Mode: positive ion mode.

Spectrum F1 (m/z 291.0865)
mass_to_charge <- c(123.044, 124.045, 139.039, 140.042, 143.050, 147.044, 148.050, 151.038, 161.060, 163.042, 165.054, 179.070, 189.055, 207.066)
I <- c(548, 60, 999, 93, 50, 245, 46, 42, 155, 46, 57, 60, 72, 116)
C15H14O6, seen as [M+H]+. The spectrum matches epicatechin, Oc1cc(O)c2c(c1)OC(c1ccc(O)c(O)c1)C(O)C2 (MSI level 2). Alternative with the same formula: 3`,4,4`,5,7-Pentahydroxyflavan (Oc1cc(O)c2c(c1)OC(c1ccc(O)c(O)c1)CC2O). (Phenylpropanoids and polyketides / Flavonoids). tR 1.7 min.
Peaks:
- m/z 207.066 C11H11O4+ loss of C4H4O2
- m/z 189.055 C11H9O3+
- m/z 179.070 C10H11O3+
- m/z 165.054 C9H9O3+
- m/z 161.060 C10H9O2+
- m/z 147.044 C9H7O2+
- m/z 143.050 C10H7O+
- m/z 139.039 C7H7O3+
- m/z 123.044 C7H7O2+

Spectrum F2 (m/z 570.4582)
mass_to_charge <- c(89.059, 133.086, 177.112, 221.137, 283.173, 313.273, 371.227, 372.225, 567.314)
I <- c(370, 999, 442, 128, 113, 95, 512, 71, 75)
C29H64NO9+; most likely C29H60O9 as [M+NH4]+. No structure assigned. Class: Organooxygen compounds. tR 8.1 min.
Peaks:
- m/z 371.227 C16H35O9+
- m/z 177.112 C8H17O4+
- m/z 133.086 C6H13O3+
- m/z 89.059 C4H9O2+
Structure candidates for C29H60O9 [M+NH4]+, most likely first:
- CCCCCCCCCCCC(C)OCCOCCOCCOCCOCCOCCOCCOCCO: 26%
- CCCCCCCCCCCCCOCCOCCOCCOCCOCCOCCOCCOCCO: 14%
- CCCCCCCCCCC(CC)OCCOCCOCCOCCOCCOCCOCCOCCO (in silico): 4%
- CCCCCCC(CCCCCC)OCCOCCOCCOCCOCCOCCOCCOCCO (in silico): 3%
- none of these: 53%

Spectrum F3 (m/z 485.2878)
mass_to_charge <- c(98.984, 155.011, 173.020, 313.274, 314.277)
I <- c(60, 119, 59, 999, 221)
[M+H]+ of LPG 16:0, C22H45O9P; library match, given at the level the spectrum supports. Compound class: lysophosphatidylglycerol. tR 7.1 min.
Peaks:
- m/z 313.274 C19H37O3+
- m/z 173.020 C3H10O6P+
- m/z 155.011 C3H8O5P+

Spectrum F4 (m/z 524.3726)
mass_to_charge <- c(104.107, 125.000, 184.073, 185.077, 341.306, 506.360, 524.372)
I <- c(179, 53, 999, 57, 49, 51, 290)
[M+H]+ of LPC 18:0, C26H54NO7P (rule-based lipid annotation). tR 7.7 min.
Peaks:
- m/z 524.372 precursor
- m/z 506.360 C26H53NO6P+ loss of H2O
- m/z 341.306 C21H41O3+
- m/z 184.073 C5H15NO4P+
- m/z 125.000 C2H6O4P+
- m/z 104.107 C5H14NO+

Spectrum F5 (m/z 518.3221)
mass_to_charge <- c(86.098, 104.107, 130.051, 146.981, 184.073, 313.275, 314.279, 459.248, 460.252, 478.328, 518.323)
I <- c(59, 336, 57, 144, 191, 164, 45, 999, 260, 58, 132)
[M+Na]+ of LPC 16:0, C24H50NO7P. tR 7.0 min.
Peaks:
- m/z 518.323 precursor
- m/z 459.248 C21H41NaO7P+ loss of C3H9N
- m/z 313.275 C19H37O3+
- m/z 146.981 C2H5NaO4P+
- m/z 130.051 C5H8NO3+
- m/z 104.107 C5H14NO+

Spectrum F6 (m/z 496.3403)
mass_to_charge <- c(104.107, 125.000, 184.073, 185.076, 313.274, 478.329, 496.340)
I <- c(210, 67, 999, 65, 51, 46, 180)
[M+H]+ of LPC 16:0, C24H50NO7P (rule-based lipid annotation). Branching and the place of the chain on the backbone are not determined. tR 7.0 min.
Peaks:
- m/z 496.340 precursor
- m/z 478.329 C24H49NO6P+ loss of H2O
- m/z 313.274 C19H37O3+
- m/z 184.073 C5H15NO4P+
- m/z 125.000 C2H6O4P+
- m/z 104.107 C5H14NO+

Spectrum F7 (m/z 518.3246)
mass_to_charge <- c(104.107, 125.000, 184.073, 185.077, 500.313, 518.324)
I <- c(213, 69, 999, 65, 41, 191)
LPC 18:3, C26H48NO7P, [M+H]+; lysophosphatidylcholine by its class-specific fragments. tR 6.5 min.
Peaks:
- m/z 518.324 precursor
- m/z 500.313 C26H47NO6P+ loss of H2O
- m/z 184.073 C5H15NO4P+
- m/z 125.000 C2H6O4P+
- m/z 104.107 C5H14NO+

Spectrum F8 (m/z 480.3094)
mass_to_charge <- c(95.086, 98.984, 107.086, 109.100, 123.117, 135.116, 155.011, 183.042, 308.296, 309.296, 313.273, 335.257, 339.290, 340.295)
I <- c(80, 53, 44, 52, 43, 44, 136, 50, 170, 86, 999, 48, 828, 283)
Lipid: LPE 18:1 (C23H46NO7P, [M+H]+). tR 7.2 min.
Peaks:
- m/z 339.290 C21H39O3+
- m/z 313.273 C19H37O3+
- m/z 183.042 C5H12O5P+
- m/z 155.011 C3H8O5P+
- m/z 135.116 C10H15+
- m/z 123.117 C9H15+
- m/z 107.086 C8H11+
- m/z 98.984 H4O4P+
- m/z 95.086 C7H11+

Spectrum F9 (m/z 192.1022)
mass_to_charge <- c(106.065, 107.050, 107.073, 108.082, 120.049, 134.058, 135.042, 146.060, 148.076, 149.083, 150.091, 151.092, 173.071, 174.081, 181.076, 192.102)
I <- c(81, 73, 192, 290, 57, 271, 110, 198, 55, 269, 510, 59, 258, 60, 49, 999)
Composition C11H14NO2+; not identified further. Class: Pyridines and derivatives. tR 2.8 min.
Peaks:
- m/z 192.102 precursor
- m/z 150.091 C9H12NO+ loss of C2H2O
- m/z 149.083 C9H11NO+•
- m/z 148.076 C9H10NO+ loss of C2H4O
- m/z 146.060 C9H8NO+ loss of C2H6O
- m/z 108.082 C7H10N+ loss of C4H4O2
- m/z 107.073 C7H9N+•
- m/z 107.050 C7H7O+ loss of C4H7NO
- m/z 106.065 C7H8N+ loss of C4H6O2

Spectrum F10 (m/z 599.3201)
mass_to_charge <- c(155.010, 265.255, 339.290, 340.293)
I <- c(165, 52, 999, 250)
C27H52O12P+; most likely C27H51O12P as [M+H]+. No structure assigned. Class: Glycerophospholipids. tR 7.0 min.
Peaks:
- m/z 339.290 C21H39O3+
- m/z 155.010 C3H8O5P+

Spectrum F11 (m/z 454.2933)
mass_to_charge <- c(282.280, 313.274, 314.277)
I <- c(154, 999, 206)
Level 3: LPE 16:0 | C21H44NO7P | [M+H]+. tR 7.0 min.
Peaks:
- m/z 313.274 C19H37O3+
- m/z 282.280 C18H36NO+

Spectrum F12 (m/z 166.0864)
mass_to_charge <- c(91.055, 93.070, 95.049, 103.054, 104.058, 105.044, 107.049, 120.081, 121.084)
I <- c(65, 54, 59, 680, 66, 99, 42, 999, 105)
[M+H]+ of Phenylalanine (C9H11NO2); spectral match. NC(Cc1ccccc1)C(=O)O. Belongs to Carboxylic acids and derivatives. tR 0.5 min.
Peaks:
- m/z 120.081 C8H10N+ phenylalanine immonium
- m/z 107.049 C7H7O+ loss of C2H5NO
- m/z 103.054 C8H7+ loss of CH5NO2
- m/z 95.049 C6H7O+ loss of C3H5NO
- m/z 93.070 C7H9+ (piece *Cc1ccccc1)
- m/z 91.055 C7H7+ benzyl/tropylium

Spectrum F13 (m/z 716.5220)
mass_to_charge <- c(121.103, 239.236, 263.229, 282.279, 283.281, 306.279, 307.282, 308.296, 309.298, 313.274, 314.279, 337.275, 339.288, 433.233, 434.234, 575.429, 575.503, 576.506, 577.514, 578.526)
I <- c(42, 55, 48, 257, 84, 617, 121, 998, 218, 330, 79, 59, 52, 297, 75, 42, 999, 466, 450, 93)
PE 34:2, C39H74NO8P, [M+H]+; phosphatidylethanolamine by its class-specific fragments. Sum composition; the individual chains are not resolved. tR 9.3 min.
Peaks:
- m/z 575.503 C37H67O4+
- m/z 339.288 C21H39O3+
- m/z 337.275 C21H37O3+
- m/z 313.274 C19H37O3+
- m/z 308.296 C20H38NO+
- m/z 306.279 C20H36NO+
- m/z 282.279 C18H36NO+

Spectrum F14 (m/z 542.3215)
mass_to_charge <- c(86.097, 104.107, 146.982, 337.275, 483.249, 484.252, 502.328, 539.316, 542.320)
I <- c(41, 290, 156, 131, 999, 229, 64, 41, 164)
C26H50NNaO7P+; most likely C26H50NO7P as [M+Na]+. No structure assigned. Class: Glycerophospholipids. tR 6.8 min.
Peaks:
- m/z 483.249 C23H41NaO7P+ loss of C3H9N
- m/z 146.982 C2H5NaO4P+
- m/z 104.107 C5H14NO+
- m/z 86.097 C5H12N+

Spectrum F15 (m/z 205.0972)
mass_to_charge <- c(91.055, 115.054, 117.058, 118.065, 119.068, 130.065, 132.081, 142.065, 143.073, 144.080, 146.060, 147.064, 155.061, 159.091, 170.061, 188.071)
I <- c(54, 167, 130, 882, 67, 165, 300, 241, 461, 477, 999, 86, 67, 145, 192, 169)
Neutral formula C11H12N2O2 ([M+H]+); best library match Tryptophan, SMILES NC(Cc1c[nH]c2ccccc12)C(=O)O. Class: Organoheterocyclic compounds > Indoles and derivatives. tR 0.9 min.
Peaks:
- m/z 188.071 C11H10NO2+ loss of NH3
- m/z 170.061 C11H8NO+ loss of H2O + NH3
- m/z 159.091 C10H11N2+ tryptophan immonium
- m/z 146.060 C9H8NO+ loss of C2H5NO
- m/z 144.080 C10H10N+ loss of CH3NO2
- m/z 143.073 C10H9N+•
- m/z 142.065 C10H8N+ loss of CH5NO2
- m/z 132.081 C9H10N+ (piece *Cc1c[nH]c2ccccc12)
- m/z 130.065 C9H8N+ indolylmethyl (quinolinium)
- m/z 118.065 C8H8N+ (piece *c1c[nH]c2ccccc12)
- m/z 117.058 C8H7N+•
- m/z 115.054 C9H7+ loss of C2H6N2O2
- m/z 91.055 C7H7+

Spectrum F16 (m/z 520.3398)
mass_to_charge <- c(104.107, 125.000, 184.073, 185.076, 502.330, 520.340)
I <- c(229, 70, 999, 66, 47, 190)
lysophosphatidylcholine; LPC 18:2; C26H50NO7P; [M+H]+. tR 6.8 min.
Peaks:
- m/z 520.340 precursor
- m/z 502.330 C26H49NO6P+ loss of H2O
- m/z 184.073 C5H15NO4P+
- m/z 125.000 C2H6O4P+
- m/z 104.107 C5H14NO+

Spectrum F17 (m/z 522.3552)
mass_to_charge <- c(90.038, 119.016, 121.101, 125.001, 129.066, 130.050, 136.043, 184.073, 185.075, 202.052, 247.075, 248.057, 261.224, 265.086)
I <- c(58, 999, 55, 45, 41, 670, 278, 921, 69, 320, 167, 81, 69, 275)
Lipid: LPC 18:1 (C26H52NO7P, [M+H]+). tR 7.1 min.
Peaks:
- m/z 184.073 C5H15NO4P+
- m/z 130.050 C5H8NO3+
- m/z 121.101 C9H13+

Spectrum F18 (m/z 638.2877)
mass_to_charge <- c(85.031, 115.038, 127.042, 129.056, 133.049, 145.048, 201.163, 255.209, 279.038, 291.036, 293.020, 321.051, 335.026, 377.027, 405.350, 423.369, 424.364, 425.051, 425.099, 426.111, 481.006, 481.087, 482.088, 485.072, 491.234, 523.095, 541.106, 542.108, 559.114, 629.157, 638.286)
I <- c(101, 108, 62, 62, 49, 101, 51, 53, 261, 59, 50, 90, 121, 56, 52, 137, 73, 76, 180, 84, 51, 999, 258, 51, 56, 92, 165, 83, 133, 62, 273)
No confident match or formula. tR 4.6 min.

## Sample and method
Source given for the study: food metagenome
MS platform: maXis
Sample: material: pinto beans
Data set: GFOP - subsets - Qemistree
Keywords: food, global foodomics
